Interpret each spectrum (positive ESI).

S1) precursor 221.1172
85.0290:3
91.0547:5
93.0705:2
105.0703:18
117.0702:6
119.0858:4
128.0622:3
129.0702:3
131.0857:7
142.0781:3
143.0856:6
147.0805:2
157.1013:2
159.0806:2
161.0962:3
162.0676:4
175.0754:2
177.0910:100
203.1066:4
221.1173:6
Ion formula C13H17O3+; adduct and structure open. Energy setting: 27.5.
Assigned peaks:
- 221.1173 = C13H17O3+ (precursor)
- 177.0910 = C11H13O2+
- 143.0856 = C11H11+
- 131.0857 = C10H11+
- 119.0858 = C9H11+
- 117.0702 = C9H9+
- 105.0703 = C8H9+
- 91.0547 = C7H7+
Chance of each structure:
- 0.17 COc1cc(CCC=O)cc2c1OC(C)C2 as [M+H]+
- 0.06 2-methoxy-6-(oxiran-2-ylmethyl)-4-prop-2-enylphenol, C=CCc1cc(CC2CO2)c(O)c(OC)c1 as [M+H]+
- 0.05 3-(2-hydroxy-3-methoxy-5-prop-2-enylphenyl)propane-1,2-diol, C=CCc1cc(CC(O)CO)c(O)c(OC)c1 as [M+H-H2O]+
- 0.72 not listed

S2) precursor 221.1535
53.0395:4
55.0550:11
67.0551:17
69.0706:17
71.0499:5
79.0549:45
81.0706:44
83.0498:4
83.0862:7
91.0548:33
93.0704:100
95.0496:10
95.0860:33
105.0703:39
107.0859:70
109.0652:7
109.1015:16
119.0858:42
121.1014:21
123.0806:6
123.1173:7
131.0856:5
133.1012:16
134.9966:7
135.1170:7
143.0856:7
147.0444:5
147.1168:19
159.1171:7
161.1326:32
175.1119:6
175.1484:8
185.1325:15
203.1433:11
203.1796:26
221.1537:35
Ion formula C14H21O2+; adduct and structure open. Energy setting: 27.5.
Assigned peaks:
- 221.1537 = C14H21O2+ (precursor)
- 203.1433 = C14H19O+
- 185.1325 = C14H17+
- 175.1484 = C13H19+
- 175.1119 = C12H15O+
- 161.1326 = C12H17+
- 159.1171 = C12H15+
- 147.1168 = C11H15+
- 143.0856 = C11H11+
- 135.1170 = C10H15+
- 133.1012 = C10H13+
- 131.0856 = C10H11+
- 123.1173 = C9H15+
- 123.0806 = C8H11O+
- 121.1014 = C9H13+
- 119.0858 = C9H11+
- 109.1015 = C8H13+
- 109.0652 = C7H9O+
- 107.0859 = C8H11+
- 105.0703 = C8H9+
- 95.0860 = C7H11+
- 95.0496 = C6H7O+
- 93.0704 = C7H9+
- 91.0548 = C7H7+
- 83.0862 = C6H11+
- 83.0498 = C5H7O+
- 81.0706 = C6H9+
- 79.0549 = C6H7+
- 71.0499 = C4H7O+
- 69.0706 = C5H9+
- 67.0551 = C5H7+
- 55.0550 = C4H7+
- 53.0395 = C4H5+

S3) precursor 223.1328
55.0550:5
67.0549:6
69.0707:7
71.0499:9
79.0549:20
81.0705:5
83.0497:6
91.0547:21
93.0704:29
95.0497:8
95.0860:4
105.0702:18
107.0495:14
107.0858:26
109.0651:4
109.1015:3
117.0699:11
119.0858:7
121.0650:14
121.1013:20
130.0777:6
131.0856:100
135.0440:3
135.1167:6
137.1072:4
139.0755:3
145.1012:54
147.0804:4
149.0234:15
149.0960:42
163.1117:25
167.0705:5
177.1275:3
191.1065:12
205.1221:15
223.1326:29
Level 3: related to the [M+H]+ ion of Methyl jasmonate, CCC=CCC1C(=O)CCC1CC(=O)OC, with -H2 (-2.0157 Da). (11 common, 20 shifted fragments) Ion C13H19O3+, neutral C13H18O3. Probably two fewer hydrogens (one more ring or double bond); the site is not known. The scaffold is a hypothesis. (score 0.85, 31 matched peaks). Energy setting: 27.5.
Assigned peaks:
- 223.1326 = C13H19O3+ (precursor)
- 205.1221 = C13H17O2+
- 191.1065 = C12H15O2+
- 167.0705 = C9H11O3+
- 163.1117 = C11H15O+
- 149.0960 = C10H13O+
- 147.0804 = C10H11O+
- 145.1012 = C11H13+
- 135.0440 = C8H7O2+
- 131.0856 = C10H11+
- 121.1013 = C9H13+
- 121.0650 = C8H9O+
- 119.0858 = C9H11+
- 117.0699 = C9H9+
- 109.1015 = C8H13+
- 109.0651 = C7H9O+
- 107.0858 = C8H11+
- 107.0495 = C7H7O+
- 105.0702 = C8H9+
- 95.0860 = C7H11+
- 95.0497 = C6H7O+
- 93.0704 = C7H9+
- 91.0547 = C7H7+
- 83.0497 = C5H7O+
- 81.0705 = C6H9+
- 79.0549 = C6H7+
- 71.0499 = C4H7O+
- 69.0707 = C5H9+
- 67.0549 = C5H7+
- 55.0550 = C4H7+

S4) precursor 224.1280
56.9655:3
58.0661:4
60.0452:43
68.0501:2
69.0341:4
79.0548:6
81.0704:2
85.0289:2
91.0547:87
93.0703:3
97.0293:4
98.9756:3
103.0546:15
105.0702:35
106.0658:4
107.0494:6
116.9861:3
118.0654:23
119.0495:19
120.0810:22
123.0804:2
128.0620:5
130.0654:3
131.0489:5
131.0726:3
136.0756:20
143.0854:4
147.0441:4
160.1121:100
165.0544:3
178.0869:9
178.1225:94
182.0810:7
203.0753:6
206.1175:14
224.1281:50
Ion formula C12H18NO3+; adduct and structure open. Energy setting: 27.5.
Assigned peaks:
- 224.1281 = C12H18NO3+ (precursor)
- 206.1175 = C12H16NO2+
- 182.0810 = C9H12NO3+
- 178.1225 = C11H16NO+
- 178.0869 = C10H12NO2+
- 160.1121 = C11H14N+
- 147.0441 = C9H7O2+
- 136.0756 = C8H10NO+
- 131.0489 = C9H7O+
- 120.0810 = C8H10N+
- 119.0495 = C8H7O+
- 118.0654 = C8H8N+
- 107.0494 = C7H7O+
- 105.0702 = C8H9+
- 103.0546 = C8H7+
- 91.0547 = C7H7+
- 79.0548 = C6H7+
- 60.0452 = C2H6NO+

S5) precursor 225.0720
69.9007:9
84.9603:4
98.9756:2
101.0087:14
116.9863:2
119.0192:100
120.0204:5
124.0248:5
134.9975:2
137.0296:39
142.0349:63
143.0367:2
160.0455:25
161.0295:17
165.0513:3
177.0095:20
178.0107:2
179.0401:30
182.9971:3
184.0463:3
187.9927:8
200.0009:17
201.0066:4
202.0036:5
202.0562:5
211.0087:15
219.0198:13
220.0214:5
Not annotated. Energy setting: 27.5.

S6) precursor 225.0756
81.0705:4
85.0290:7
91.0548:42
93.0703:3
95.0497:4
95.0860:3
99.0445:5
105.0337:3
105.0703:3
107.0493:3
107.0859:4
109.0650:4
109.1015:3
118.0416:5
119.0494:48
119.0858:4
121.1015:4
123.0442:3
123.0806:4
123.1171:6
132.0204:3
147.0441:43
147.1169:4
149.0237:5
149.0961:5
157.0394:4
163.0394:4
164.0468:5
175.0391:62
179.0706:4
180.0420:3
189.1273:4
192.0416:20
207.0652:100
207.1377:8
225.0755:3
Putatively Sinapic acid (C11H12O5, [M+H]+): COc1cc(C=CC(=O)O)cc(OC)c1O. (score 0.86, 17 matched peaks). Energy setting: 27.5.
Assigned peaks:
- 225.0755 = C11H13O5+ (precursor)
- 207.0652 = C11H11O4+
- 192.0416 = C10H8O4+•
- 179.0706 = C10H11O3+
- 175.0391 = C10H7O3+
- 163.0394 = C9H7O3+ caffeoyl acylium
- 149.0237 = C8H5O3+
- 147.0441 = C9H7O2+ coumaroyl acylium
- 123.0442 = C7H7O2+
- 119.0494 = C8H7O+
- 107.0493 = C7H7O+
- 95.0497 = C6H7O+
- 91.0548 = C7H7+ benzyl/tropylium

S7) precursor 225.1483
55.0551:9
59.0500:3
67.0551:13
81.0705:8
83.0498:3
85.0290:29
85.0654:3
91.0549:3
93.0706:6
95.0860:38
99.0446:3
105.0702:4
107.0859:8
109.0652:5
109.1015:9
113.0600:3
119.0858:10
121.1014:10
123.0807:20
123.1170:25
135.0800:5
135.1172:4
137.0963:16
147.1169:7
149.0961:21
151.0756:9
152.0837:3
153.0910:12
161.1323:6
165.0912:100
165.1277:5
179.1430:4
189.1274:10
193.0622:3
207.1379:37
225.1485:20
Ion C13H21O3+, likely [M+H]+ of C13H20O3; structure open. Energy setting: 27.5.
Assigned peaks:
- 225.1485 = C13H21O3+ (precursor)
- 207.1379 = C13H19O2+
- 189.1274 = C13H17O+
- 165.1277 = C11H17O+
- 165.0912 = C10H13O2+
- 161.1323 = C12H17+
- 153.0910 = C9H13O2+
- 151.0756 = C9H11O2+
- 149.0961 = C10H13O+
- 147.1169 = C11H15+
- 137.0963 = C9H13O+
- 135.1172 = C10H15+
- 135.0800 = C9H11O+
- 123.1170 = C9H15+
- 123.0807 = C8H11O+
- 121.1014 = C9H13+
- 119.0858 = C9H11+
- 109.1015 = C8H13+
- 109.0652 = C7H9O+
- 107.0859 = C8H11+
- 105.0702 = C8H9+
- 95.0860 = C7H11+
- 93.0706 = C7H9+
- 85.0290 = C4H5O2+
- 81.0705 = C6H9+
- 67.0551 = C5H7+
- 55.0551 = C4H7+

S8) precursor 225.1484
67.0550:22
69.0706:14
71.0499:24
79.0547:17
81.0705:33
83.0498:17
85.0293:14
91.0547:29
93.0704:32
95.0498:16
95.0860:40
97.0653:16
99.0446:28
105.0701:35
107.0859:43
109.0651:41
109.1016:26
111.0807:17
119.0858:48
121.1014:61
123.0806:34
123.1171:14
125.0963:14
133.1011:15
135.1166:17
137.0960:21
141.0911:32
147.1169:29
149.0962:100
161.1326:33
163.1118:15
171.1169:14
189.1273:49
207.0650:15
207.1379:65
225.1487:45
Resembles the [M+H-2H2O]+ spectrum of FA 18:2;O3 (m/z 293.2111); the precursor differs by -C5H8. 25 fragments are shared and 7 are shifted. That gives C13H21O3+. The scaffold is a hypothesis. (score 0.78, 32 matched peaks). Energy setting: 27.5.
Assigned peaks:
- 225.1487 = C13H21O3+ (precursor)
- 207.1379 = C13H19O2+
- 189.1273 = C13H17O+
- 171.1169 = C13H15+
- 163.1118 = C11H15O+
- 161.1326 = C12H17+
- 149.0962 = C10H13O+
- 147.1169 = C11H15+
- 137.0960 = C9H13O+
- 135.1166 = C10H15+
- 133.1011 = C10H13+
- 125.0963 = C8H13O+
- 123.1171 = C9H15+
- 123.0806 = C8H11O+
- 121.1014 = C9H13+
- 119.0858 = C9H11+
- 109.1016 = C8H13+
- 109.0651 = C7H9O+
- 107.0859 = C8H11+
- 105.0701 = C8H9+
- 97.0653 = C6H9O+
- 95.0860 = C7H11+
- 95.0498 = C6H7O+
- 93.0704 = C7H9+
- 91.0547 = C7H7+
- 83.0498 = C5H7O+
- 81.0705 = C6H9+
- 79.0547 = C6H7+
- 69.0706 = C5H9+
- 67.0550 = C5H7+

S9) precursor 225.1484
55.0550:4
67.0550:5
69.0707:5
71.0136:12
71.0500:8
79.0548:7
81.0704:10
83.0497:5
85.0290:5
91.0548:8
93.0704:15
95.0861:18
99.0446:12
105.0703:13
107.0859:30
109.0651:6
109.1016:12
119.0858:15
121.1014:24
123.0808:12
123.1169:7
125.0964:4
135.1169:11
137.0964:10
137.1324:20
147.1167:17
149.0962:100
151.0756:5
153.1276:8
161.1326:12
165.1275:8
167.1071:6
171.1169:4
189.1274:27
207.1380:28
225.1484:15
Ion C13H21O3+, likely [M+H]+ of C13H20O3; structure open. Energy setting: 27.5.
Assigned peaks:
- 225.1484 = C13H21O3+ (precursor)
- 207.1380 = C13H19O2+
- 189.1274 = C13H17O+
- 171.1169 = C13H15+
- 167.1071 = C10H15O2+
- 165.1275 = C11H17O+
- 161.1326 = C12H17+
- 153.1276 = C10H17O+
- 151.0756 = C9H11O2+
- 149.0962 = C10H13O+
- 147.1167 = C11H15+
- 137.1324 = C10H17+
- 137.0964 = C9H13O+
- 135.1169 = C10H15+
- 125.0964 = C8H13O+
- 123.1169 = C9H15+
- 123.0808 = C8H11O+
- 121.1014 = C9H13+
- 119.0858 = C9H11+
- 109.1016 = C8H13+
- 109.0651 = C7H9O+
- 107.0859 = C8H11+
- 105.0703 = C8H9+
- 99.0446 = C5H7O2+
- 95.0861 = C7H11+
- 93.0704 = C7H9+
- 91.0548 = C7H7+
- 85.0290 = C4H5O2+
- 83.0497 = C5H7O+
- 81.0704 = C6H9+
- 79.0548 = C6H7+
- 71.0500 = C4H7O+
- 71.0136 = C3H3O2+
- 69.0707 = C5H9+
- 67.0550 = C5H7+
- 55.0550 = C4H7+

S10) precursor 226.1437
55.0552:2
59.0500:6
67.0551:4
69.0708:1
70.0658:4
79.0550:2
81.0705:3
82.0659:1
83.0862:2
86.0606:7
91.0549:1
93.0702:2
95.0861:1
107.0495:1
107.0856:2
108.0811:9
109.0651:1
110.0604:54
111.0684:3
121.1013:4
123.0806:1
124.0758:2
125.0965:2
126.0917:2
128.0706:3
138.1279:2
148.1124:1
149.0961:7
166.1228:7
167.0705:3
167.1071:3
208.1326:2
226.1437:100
Ion C12H20NO3+, likely [M+H]+ of C12H19NO3; structure open. Energy setting: 27.5.
Assigned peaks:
- 226.1437 = C12H20NO3+ (precursor)
- 208.1326 = C12H18NO2+
- 167.1071 = C10H15O2+
- 167.0705 = C9H11O3+
- 166.1228 = C10H16NO+
- 149.0961 = C10H13O+
- 138.1279 = C9H16N+
- 128.0706 = C6H10NO2+
- 125.0965 = C8H13O+
- 121.1013 = C9H13+
- 110.0604 = C6H8NO+
- 108.0811 = C7H10N+
- 107.0856 = C8H11+
- 86.0606 = C4H8NO+
- 83.0862 = C6H11+
- 81.0705 = C6H9+
- 70.0658 = C4H8N+
- 67.0551 = C5H7+
- 59.0500 = C3H7O+

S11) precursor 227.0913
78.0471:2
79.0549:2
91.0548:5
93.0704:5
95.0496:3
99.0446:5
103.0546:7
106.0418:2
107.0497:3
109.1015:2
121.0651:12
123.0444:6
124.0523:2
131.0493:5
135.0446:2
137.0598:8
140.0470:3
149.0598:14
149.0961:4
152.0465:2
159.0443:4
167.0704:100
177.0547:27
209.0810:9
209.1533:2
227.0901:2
Ion formula C11H15O5+; adduct and structure open. Energy setting: 27.5.
Assigned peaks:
- 227.0901 = C11H15O5+ (precursor)
- 209.0810 = C11H13O4+
- 177.0547 = C10H9O3+
- 167.0704 = C9H11O3+
- 149.0598 = C9H9O2+
- 137.0598 = C8H9O2+
- 131.0493 = C9H7O+
- 123.0444 = C7H7O2+
- 121.0651 = C8H9O+
- 103.0546 = C8H7+
- 99.0446 = C5H7O2+
- 93.0704 = C7H9+
- 91.0548 = C7H7+

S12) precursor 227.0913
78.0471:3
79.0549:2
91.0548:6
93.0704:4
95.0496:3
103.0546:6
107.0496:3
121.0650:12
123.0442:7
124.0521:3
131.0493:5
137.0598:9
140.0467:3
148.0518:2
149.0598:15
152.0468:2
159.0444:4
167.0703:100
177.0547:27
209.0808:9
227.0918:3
Ion C11H15O5+, likely [M+H]+ of C11H14O5; structure open. Energy setting: 27.5.
Assigned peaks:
- 227.0918 = C11H15O5+ (precursor)
- 209.0808 = C11H13O4+
- 177.0547 = C10H9O3+
- 167.0703 = C9H11O3+
- 149.0598 = C9H9O2+
- 137.0598 = C8H9O2+
- 131.0493 = C9H7O+
- 123.0442 = C7H7O2+
- 121.0650 = C8H9O+
- 103.0546 = C8H7+
- 91.0548 = C7H7+

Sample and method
Organism listed for the study: Michelia maudiae
MS platform: Q Exactive
Data set: Reference metabolome of Michelia maudiae, several tissues, redundant spectra removed
